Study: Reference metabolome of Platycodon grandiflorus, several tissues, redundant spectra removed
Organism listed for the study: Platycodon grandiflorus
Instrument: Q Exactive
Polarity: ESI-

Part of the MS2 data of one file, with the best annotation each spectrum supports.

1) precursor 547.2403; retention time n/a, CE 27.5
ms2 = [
    (99.0453,100,"C5H7O2-"),
    (429.2139,62,"C21H33O9-"),
    (547.2395,48,"precursor"),
    (59.0139,46,"C2H3O2-"),
    (71.0139,27,"C3H3O2-"),
    (89.0246,26,"C3H5O3-"),
    (101.0246,18,"C4H5O3-"),
    (367.1303,12),
    (113.0248,11,"C5H5O3-"),
    (135.0302,9,"C4H7O5-"),
    (243.1238,9,"C12H19O5-"),
    (119.0350,9,"C4H7O4-"),
    (85.0296,8,"C4H5O2-"),
    (361.1498,7)
]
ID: Composition C25H39O13-; not identified further.

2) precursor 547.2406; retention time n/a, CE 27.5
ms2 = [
    (59.0138,100,"C2H3O2-"),
    (89.0246,46,"C3H5O3-"),
    (141.0170,46),
    (71.0138,39,"C3H3O2-"),
    (427.1827,36,"C17H31O12-"),
    (113.0247,21,"C5H5O3-"),
    (487.2048,19),
    (101.0244,18,"C4H5O3-"),
    (235.0613,16,"C12H11O5-"),
    (111.0091,15,"C5H3O3-"),
    (176.0478,15,"C10H8O3-•"),
    (191.0721,14,"C11H11O3-"),
    (325.0937,13,"C15H17O8-"),
    (119.0351,13,"C4H7O4-")
]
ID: C25H39O13-; most likely C25H40O13 as [M-H]-. No structure assigned.

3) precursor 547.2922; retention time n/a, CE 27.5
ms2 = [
    (547.2919,100,"precursor"),
    (499.2708,33,"C29H39O7-"),
    (467.2805,12,"C29H39O5-"),
    (59.0139,7,"C2H3O2-"),
    (485.2929,7,"C29H41O6-"),
    (455.2809,7,"C28H39O5-"),
    (500.2772,3),
    (501.2874,3,"C29H41O7-"),
    (61.9883,2),
    (437.2694,2,"C28H37O4-"),
    (453.2655,2,"C28H37O5-"),
    (481.2591,2),
    (483.2762,2,"C29H39O6-"),
    (71.0139,1,"C3H3O2-")
]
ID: Composition C30H43O9-; not identified further.

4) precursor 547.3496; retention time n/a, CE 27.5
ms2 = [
    (59.0139,100,"C2H3O2-"),
    (487.3284,20,"C26H47O8-"),
    (505.3395,15,"C26H49O9-"),
    (71.0139,15,"C3H3O2-"),
    (113.0246,13,"C5H5O3-"),
    (101.0245,9,"C4H5O3-"),
    (85.0296,8,"C4H5O2-"),
    (69.0169,7),
    (161.0458,7,"C6H9O5-"),
    (73.0294,4,"C3H5O2-"),
    (343.2859,4),
    (89.0245,4),
    (143.1080,3)
]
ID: Composition C28H51O10-; not identified further.

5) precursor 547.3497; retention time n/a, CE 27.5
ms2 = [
    (59.0139,100,"C2H3O2-"),
    (487.3282,25,"C26H47O8-"),
    (71.0139,17,"C3H3O2-"),
    (505.3383,11,"C26H49O9-"),
    (101.0246,10,"C4H5O3-"),
    (113.0246,10,"C5H5O3-"),
    (343.2860,9,"C20H39O4-"),
    (85.0296,7,"C4H5O2-"),
    (161.0456,6,"C6H9O5-"),
    (73.0297,4,"C3H5O2-"),
    (143.1077,3)
]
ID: Composition C28H51O10-; not identified further.

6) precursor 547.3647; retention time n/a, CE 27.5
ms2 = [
    (547.3659,100,"precursor"),
    (59.0139,24,"C2H3O2-"),
    (471.3492,7,"C30H47O4-"),
    (503.3335,7),
    (75.0088,5,"C2H3O3-"),
    (511.3425,4,"C32H47O5-"),
    (469.3342,3,"C30H45O4-"),
    (58.0060,3),
    (529.3571,2),
    (425.3459,2),
    (483.3488,1,"C31H47O4-"),
    (60.9931,1,"CHO3-"),
    (71.0502,1,"C4H7O-"),
    (472.3527,1)
]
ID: Composition C32H51O7-; not identified further.

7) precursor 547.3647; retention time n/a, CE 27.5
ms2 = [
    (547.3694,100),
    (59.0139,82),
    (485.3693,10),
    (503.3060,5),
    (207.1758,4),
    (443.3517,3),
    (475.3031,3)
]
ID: No confident match or formula.

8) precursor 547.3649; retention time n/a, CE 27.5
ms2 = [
    (547.3640,100,"precursor"),
    (59.0138,30,"C2H3O2-"),
    (485.3652,19,"C31H49O4-"),
    (489.3220,16,"C29H45O6-"),
    (139.1130,10,"C9H15O-"),
    (529.3528,9),
    (487.3437,7,"C30H47O5-"),
    (307.1919,7,"C18H27O4-"),
    (445.3347,6,"C28H45O4-"),
    (75.0088,4,"C2H3O3-"),
    (111.0816,3,"C7H11O-"),
    (486.3684,3),
    (490.3268,3),
    (137.0974,2,"C9H13O-")
]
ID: Composition C32H51O7-; not identified further.

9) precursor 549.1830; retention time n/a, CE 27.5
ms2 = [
    (243.1240,100,"C12H19O5-"),
    (361.1508,75,"C16H25O9-"),
    (154.9989,46),
    (59.0139,39,"C2H3O2-"),
    (183.1028,34,"C10H15O3-"),
    (139.1131,28,"C9H15O-"),
    (71.0139,16,"C3H3O2-"),
    (181.1237,15,"C11H17O2-"),
    (225.1134,14,"C12H17O4-"),
    (89.0246,11,"C3H5O3-"),
    (55.0189,9,"C3H3O-"),
    (199.1339,8,"C11H19O3-"),
    (83.0139,8,"C4H3O2-"),
    (87.0090,6,"C3H3O3-")
]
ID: Tentative composition C23H33O15-.

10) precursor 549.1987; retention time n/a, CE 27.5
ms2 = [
    (59.0139,100,"C2H3O2-"),
    (89.0246,95,"C3H5O3-"),
    (71.0139,77,"C3H3O2-"),
    (101.0245,39,"C4H5O3-"),
    (119.0351,36,"C4H7O4-"),
    (387.1463,35),
    (113.0246,30,"C5H5O3-"),
    (369.1353,22),
    (203.0716,21),
    (179.0563,20,"C6H11O6-"),
    (151.0402,18,"C8H7O3-"),
    (166.0269,14),
    (153.0561,14),
    (85.0296,14,"C4H5O2-")
]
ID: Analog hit: Tanegoside (Not validated) | COc1cc(C2OCC(C(OC3OC(CO)C(O)C(O)C3O)c3ccc(O)c(OC)c3)C2CO)ccc1O | [M+HCOO]- | delta -34.0055 | -H2O2. That gives C26H32O10 ([M+HCOO]-). The formula is firmer than the structure.

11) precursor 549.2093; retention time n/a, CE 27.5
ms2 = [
    (549.2083,100,"precursor"),
    (59.0139,97,"C2H3O2-"),
    (517.1835,89,"C25H29N2O10-"),
    (190.0512,77,"C10H8NO3-"),
    (89.0246,57,"C3H5O3-"),
    (71.0139,55,"C3H3O2-"),
    (134.0615,50,"C8H8NO-"),
    (337.1200,49,"C19H17N2O4-"),
    (149.0458,44,"C5H9O5-"),
    (222.0775,36,"C11H12NO4-"),
    (101.0246,35,"C4H5O3-"),
    (369.1456,28,"C20H21N2O5-"),
    (113.0246,17,"C5H5O3-"),
    (158.0251,16)
]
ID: C26H33N2O11-; most likely C26H34N2O11 as [M-H]-. No structure assigned.

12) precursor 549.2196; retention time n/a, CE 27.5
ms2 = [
    (549.2178,100,"precursor"),
    (59.0139,88,"C2H3O2-"),
    (71.0139,61,"C3H3O2-"),
    (89.0246,53,"C3H5O3-"),
    (101.0246,41,"C4H5O3-"),
    (113.0247,25,"C5H5O3-"),
    (119.0352,21,"C4H7O4-"),
    (85.0297,21,"C4H5O2-"),
    (161.0458,16,"C6H9O5-"),
    (179.0566,15,"C6H11O6-"),
    (73.0296,12,"C3H5O2-"),
    (221.0668,9,"C8H13O7-"),
    (131.0352,7,"C5H7O4-"),
    (87.0088,7,"C3H3O3-")
]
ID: Composition C24H37O14-; not identified further. Class: Fatty Acyls.

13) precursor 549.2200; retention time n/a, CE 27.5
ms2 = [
    (549.2176,100,"precursor"),
    (59.0139,68,"C2H3O2-"),
    (387.2033,56,"C19H31O8-"),
    (71.0139,53,"C3H3O2-"),
    (113.0247,44,"C5H5O3-"),
    (89.0246,38,"C3H5O3-"),
    (85.0296,27,"C4H5O2-"),
    (101.0246,27,"C4H5O3-"),
    (119.0352,14,"C4H7O4-"),
    (95.0140,9,"C5H3O2-"),
    (161.0457,9,"C6H9O5-"),
    (179.0567,8,"C6H11O6-"),
    (73.0296,7,"C3H5O2-"),
    (225.1500,7,"C13H21O3-")
]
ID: C24H37O14-; most likely C24H38O14 as [M-H]-. No structure assigned.
Candidates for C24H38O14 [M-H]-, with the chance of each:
0.10 O=C(O)CC1CCC(=O)C1CC=CCCOC1OC(CO)C(O)C(O)C1OC1OC(CO)C(O)C(O)C1O (in silico)
0.05 CC=CC(CC1C(=O)CCC1CC(=O)O)OC1OC(CO)C(OC2OC(CO)C(O)C(O)C2O)C(O)C1O
0.85 something else

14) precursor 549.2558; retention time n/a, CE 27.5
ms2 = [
    (59.0138,100,"C2H3O2-"),
    (89.0245,88,"C3H5O3-"),
    (71.0139,72,"C3H3O2-"),
    (119.0352,36,"C4H7O4-"),
    (101.0245,33,"C4H5O3-"),
    (113.0247,29,"C5H5O3-"),
    (179.0563,23,"C6H11O6-"),
    (85.0296,12,"C4H5O2-"),
    (161.0457,8,"C6H9O5-"),
    (61.9883,7),
    (143.0351,7,"C6H7O4-"),
    (58.0060,5),
    (95.0140,5,"C5H3O2-"),
    (131.0351,4,"C5H7O4-")
]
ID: Composition C25H41O13-; not identified further.

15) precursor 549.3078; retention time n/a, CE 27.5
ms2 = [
    (549.3074,100,"precursor"),
    (501.2864,30,"C29H41O7-"),
    (469.2968,5,"C29H41O5-"),
    (502.2896,4),
    (457.2960,4,"C28H41O5-"),
    (407.2971,4,"C28H39O2-"),
    (59.0138,2,"C2H3O2-"),
    (71.0139,1,"C3H3O2-"),
    (487.3080,1,"C29H43O6-"),
    (78.9592,1),
    (483.2738,1),
    (73.0296,1,"C3H5O2-"),
    (57.0346,1,"C3H5O-"),
    (391.2649,1,"C27H35O2-")
]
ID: Composition C30H45O9-; not identified further.

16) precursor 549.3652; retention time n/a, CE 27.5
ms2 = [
    (59.0139,100,"C2H3O2-"),
    (489.3437,25,"C26H49O8-"),
    (71.0139,15,"C3H3O2-"),
    (507.3545,15,"C26H51O9-"),
    (113.0246,12,"C5H5O3-"),
    (85.0296,9,"C4H5O2-"),
    (101.0246,8,"C4H5O3-"),
    (345.3011,7,"C20H41O4-"),
    (161.0458,5,"C6H9O5-"),
    (73.0296,4)
]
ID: Composition C28H53O10-; not identified further.

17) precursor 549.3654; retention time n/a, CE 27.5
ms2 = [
    (59.0139,100,"C2H3O2-"),
    (489.3432,26,"C26H49O8-"),
    (501.2859,19),
    (71.0140,14,"C3H3O2-"),
    (113.0245,9,"C5H5O3-"),
    (507.3580,9),
    (345.3017,9,"C20H41O4-"),
    (193.0505,7,"C10H9O4-"),
    (101.0246,7,"C4H5O3-"),
    (178.0266,7),
    (61.9883,5),
    (108.0218,4),
    (123.0451,4),
    (85.0297,4)
]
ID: Composition C28H53O10-; not identified further.

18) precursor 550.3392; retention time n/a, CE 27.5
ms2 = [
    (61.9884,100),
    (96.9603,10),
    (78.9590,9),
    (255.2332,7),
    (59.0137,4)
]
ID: Not annotated.

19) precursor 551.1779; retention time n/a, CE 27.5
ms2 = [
    (179.0353,100,"C9H7O4-"),
    (342.0962,95,"C15H18O9-•"),
    (180.0430,49,"C9H8O4-•"),
    (151.0403,43,"C8H7O3-"),
    (181.0509,42,"C9H9O4-"),
    (209.0820,34,"C11H13O4-"),
    (194.0587,20,"C10H10O4-•"),
    (163.0404,19,"C9H7O3-"),
    (193.0513,16,"C10H9O4-"),
    (161.0248,13,"C9H5O3-"),
    (96.9603,10),
    (135.0454,8,"C8H7O2-"),
    (145.0296,8,"C9H5O2-"),
    (98.9562,7)
]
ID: C26H31O13-; most likely C26H32O13 as [M-H]-. No structure assigned.
Candidates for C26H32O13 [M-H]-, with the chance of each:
0.19 COc1cc(C2Oc3cc(C=CCO)cc(OC4OC(CO)C(O)C(O)C4O)c3OC2CO)cc(OC)c1O (in silico)
0.03 COc1cc(C2Oc3cc(C=CCO)cc(O)c3OC2CO)cc(OC)c1OC1OC(CO)C(O)C(O)C1O (in silico)
0.78 something else

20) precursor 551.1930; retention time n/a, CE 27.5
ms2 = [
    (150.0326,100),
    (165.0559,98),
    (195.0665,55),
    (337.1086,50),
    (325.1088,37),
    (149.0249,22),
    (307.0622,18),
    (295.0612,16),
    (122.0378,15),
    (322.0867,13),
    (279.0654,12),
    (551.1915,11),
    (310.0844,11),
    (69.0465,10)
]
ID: Unknown.

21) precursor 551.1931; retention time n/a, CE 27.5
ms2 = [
    (150.0325,100,"C8H6O3-•"),
    (165.0559,92,"C9H9O3-"),
    (503.1717,83,"C29H27O8-"),
    (473.1613,51,"C28H25O7-"),
    (195.0665,41,"C10H11O4-"),
    (337.1087,40,"C20H17O5-"),
    (149.0246,39,"C8H5O3-"),
    (175.0401,31,"C10H7O3-"),
    (551.1926,27,"precursor"),
    (325.1084,26,"C19H17O5-"),
    (307.0620,20,"C18H11O5-"),
    (293.0823,18,"C18H13O4-"),
    (295.0620,18,"C17H11O5-"),
    (279.0667,15,"C17H11O4-")
]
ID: C30H31O10-; most likely C30H32O10 as [M-H]-. No structure assigned.

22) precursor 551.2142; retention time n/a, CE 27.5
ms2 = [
    (89.0246,100,"C3H5O3-"),
    (59.0139,99,"C2H3O2-"),
    (71.0139,70,"C3H3O2-"),
    (119.0351,50,"C4H7O4-"),
    (371.1501,46,"C21H23O6-"),
    (101.0245,44,"C4H5O3-"),
    (113.0246,26,"C5H5O3-"),
    (179.0565,17,"C6H11O6-"),
    (85.0296,13,"C4H5O2-"),
    (389.1232,11),
    (311.0923,9),
    (220.0743,8),
    (161.0451,7),
    (205.0512,7)
]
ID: Level 3: related to the [M-H]- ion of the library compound, CC(C)=CCc1cc(OC2OC(CO)C(O)C(O)C2O)cc(CC=C(C)C)c1C(O)C(=O)O, with +C3H2O3 (+86.0004 Da). Formula C27H36O12, [M-H]-. The link is tentative.

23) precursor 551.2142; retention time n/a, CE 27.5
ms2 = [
    (361.1661,100,"C20H25O6-"),
    (165.0559,34,"C9H9O3-"),
    (359.1502,26,"C20H23O6-"),
    (175.0403,16,"C10H7O3-"),
    (337.0929,12,"C16H17O8-"),
    (121.0298,12,"C7H5O2-"),
    (371.1507,11,"C21H23O6-"),
    (193.0505,10,"C10H9O4-"),
    (150.0325,10,"C8H6O3-•"),
    (160.0171,9),
    (227.0719,9,"C14H11O3-"),
    (122.0376,9),
    (346.1421,8),
    (179.0717,8,"C10H11O3-")
]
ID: C27H35O12-; most likely C27H36O12 as [M-H]-. No structure assigned.

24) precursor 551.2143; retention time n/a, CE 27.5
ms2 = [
    (59.0139,100,"C2H3O2-"),
    (89.0246,94,"C3H5O3-"),
    (71.0139,69,"C3H3O2-"),
    (119.0352,42,"C4H7O4-"),
    (371.1506,42,"C21H23O6-"),
    (101.0245,37,"C4H5O3-"),
    (113.0246,27,"C5H5O3-"),
    (179.0564,16,"C6H11O6-"),
    (389.1220,11),
    (85.0297,10,"C4H5O2-"),
    (311.0929,9),
    (220.0739,8),
    (143.0353,7,"C6H7O4-"),
    (175.0401,7)
]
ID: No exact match. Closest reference: a known compound, CC(C)=CCc1cc(OC2OC(CO)C(O)C(O)C2O)cc(CC=C(C)C)c1C(O)C(=O)O ([M-H]- 465.2130), shifted by +86.0004 (+C3H2O3). Likely C27H36O12, observed as [M-H]-. The formula is firmer than the structure.

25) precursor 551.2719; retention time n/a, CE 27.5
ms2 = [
    (59.0139,100,"C2H3O2-"),
    (507.2818,78,"C24H43O11-"),
    (71.0139,24,"C3H3O2-"),
    (101.0246,19,"C4H5O3-"),
    (85.0297,14,"C4H5O2-"),
    (113.0245,13,"C5H5O3-"),
    (73.0294,10,"C3H5O2-"),
    (89.0246,9,"C3H5O3-"),
    (551.2686,9,"precursor"),
    (161.0456,7,"C6H9O5-"),
    (83.0139,7,"C4H3O2-"),
    (508.2847,6),
    (489.2697,6),
    (301.2021,5,"C16H29O5-")
]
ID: Composition C25H43O13-; not identified further.

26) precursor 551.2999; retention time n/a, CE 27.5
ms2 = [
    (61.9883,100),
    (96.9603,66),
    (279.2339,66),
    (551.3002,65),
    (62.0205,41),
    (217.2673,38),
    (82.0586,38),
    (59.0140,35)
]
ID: No annotation.

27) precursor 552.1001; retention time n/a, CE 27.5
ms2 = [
    (489.1044,100),
    (285.0406,93,"C15H9O6-"),
    (284.0329,63,"C15H8O6-•"),
    (490.1094,11),
    (61.9884,10),
    (68.9963,9),
    (286.0435,6),
    (151.0041,5),
    (133.0298,3),
    (256.0385,3)
]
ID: Level 4: C23H22NO15-.

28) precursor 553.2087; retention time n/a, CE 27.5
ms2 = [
    (165.0559,100,"C9H9O3-"),
    (150.0324,88,"C8H6O3-•"),
    (195.0665,60,"C10H11O4-"),
    (149.0246,23,"C8H5O3-"),
    (151.0403,16,"C8H7O3-"),
    (122.0376,15,"C7H6O2-•"),
    (505.1873,11,"C29H29O8-"),
    (136.0167,11,"C7H4O3-•"),
    (357.1348,9,"C20H21O6-"),
    (121.0298,7,"C7H5O2-"),
    (59.0139,6,"C2H3O2-"),
    (327.1231,6),
    (180.0431,5),
    (164.0482,4)
]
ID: C30H33O10-; most likely C30H34O10 as [M-H]-. No structure assigned.
Candidates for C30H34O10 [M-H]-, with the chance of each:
0.08 COc1cc(C(O)C(CO)Oc2ccc(C3Oc4c(OC)cc(C=CCO)cc4C3CO)cc2OC)ccc1O
0.06 COc1cc(C(O)C(CO)Oc2ccc(C3OCC4C(c5ccc(O)c(OC)c5)OCC34)cc2OC)ccc1O
0.86 something else

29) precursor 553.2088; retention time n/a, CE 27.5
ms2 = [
    (505.1874,100,"C29H29O8-"),
    (150.0324,72,"C8H6O3-•"),
    (165.0559,65,"C9H9O3-"),
    (149.0247,41,"C8H5O3-"),
    (151.0404,28,"C8H7O3-"),
    (195.0664,25,"C10H11O4-"),
    (136.0168,24,"C7H4O3-•"),
    (121.0297,19,"C7H5O2-"),
    (357.1345,18,"C20H21O6-"),
    (122.0378,15,"C7H6O2-•"),
    (135.0453,14,"C8H7O2-"),
    (59.0139,12,"C2H3O2-"),
    (506.1915,12),
    (190.0640,11,"C11H10O3-•")
]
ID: C30H33O10-; most likely C30H34O10 as [M-H]-. No structure assigned.

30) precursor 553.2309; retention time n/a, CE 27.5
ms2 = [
    (391.1767,100,"C21H27O7-"),
    (195.0665,16,"C10H11O4-"),
    (376.1528,16,"C20H24O7-•"),
    (137.0247,14,"C7H5O3-"),
    (361.1289,12),
    (392.1808,11),
    (181.0511,10,"C9H9O4-"),
    (165.0559,9,"C9H9O3-"),
    (331.1186,6,"C18H19O6-"),
    (121.0297,5,"C7H5O2-"),
    (139.0404,5,"C7H7O3-"),
    (138.0325,4),
    (109.0297,4),
    (194.0587,4)
]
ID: C27H37O12-; most likely C27H38O12 as [M-H]-. No structure assigned. Class: Lignan glycosides.

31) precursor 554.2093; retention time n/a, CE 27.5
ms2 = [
    (61.9884,100),
    (59.0139,87,"C2H3O2-"),
    (101.0246,27,"C4H5O3-"),
    (71.0139,24,"C3H3O2-"),
    (73.0295,17,"C3H5O2-"),
    (447.2227,16),
    (89.0247,11,"C3H5O3-"),
    (113.0247,9,"C5H5O3-"),
    (161.0457,7,"C6H9O5-"),
    (85.0298,7,"C4H5O2-"),
    (83.0142,6,"C4H3O2-"),
    (179.0558,5,"C6H11O6-"),
    (149.0460,5,"C5H9O5-"),
    (87.0087,4)
]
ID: Precursor ion composition C22H36NO15-; no structure assigned.

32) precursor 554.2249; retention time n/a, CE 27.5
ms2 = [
    (164.0719,100,"C9H10NO2-"),
    (147.0455,40,"C9H7O2-"),
    (72.0092,12,"C2H2NO2-"),
    (165.0754,4)
]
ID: Precursor ion composition C26H36NO12-; no structure assigned.

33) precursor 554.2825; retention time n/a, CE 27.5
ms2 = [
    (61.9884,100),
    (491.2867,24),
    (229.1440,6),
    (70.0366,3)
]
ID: Unassigned.
